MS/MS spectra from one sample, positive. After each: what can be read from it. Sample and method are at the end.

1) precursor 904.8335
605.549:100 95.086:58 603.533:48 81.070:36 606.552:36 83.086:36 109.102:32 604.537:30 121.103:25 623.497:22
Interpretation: Level 3: TG 54:2 | C57H106O6 | [M+NH4]+. Retention 6.8 min.
Peak formulas, by exact mass: 81.070 C6H9+; 83.086 C6H11+; 95.086 C7H11+; 109.102 C8H13+; 603.533 C39H71O4+; 605.549 C39H73O4+

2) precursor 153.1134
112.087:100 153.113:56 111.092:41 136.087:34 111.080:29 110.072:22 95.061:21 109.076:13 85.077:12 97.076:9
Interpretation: The ion is C7H13N4+. Estimated probability 1.00. Retention 6.8 min.
Peak formulas, by exact mass: 85.077 C4H9N2+; 95.061 C5H7N2+; 97.076 C5H9N2+; 109.076 C6H9N2+; 110.072 C5H8N3+; 111.092 C6H11N2+; 112.087 C5H10N3+; 136.087 C7H10N3+; 153.113 precursor

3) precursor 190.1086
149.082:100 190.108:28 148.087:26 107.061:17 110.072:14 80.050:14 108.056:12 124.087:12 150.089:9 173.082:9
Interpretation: The ion is C9H12N5+. Estimated probability 0.97. Retention 6.9 min.
Peak formulas, by exact mass: 80.050 C5H6N+; 107.061 C6H7N2+; 108.056 C5H6N3+; 110.072 C5H8N3+; 124.087 C6H10N3+; 148.087 C8H10N3+; 149.082 C7H9N4+; 173.082 C9H9N4+; 190.108 precursor

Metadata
Listed for the study as a whole: Homo sapiens, environmental samples
Acquired on: Orbitrap (Q-Exactive)
Preparation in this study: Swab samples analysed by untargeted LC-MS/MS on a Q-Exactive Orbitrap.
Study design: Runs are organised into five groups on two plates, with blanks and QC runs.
Material: swab
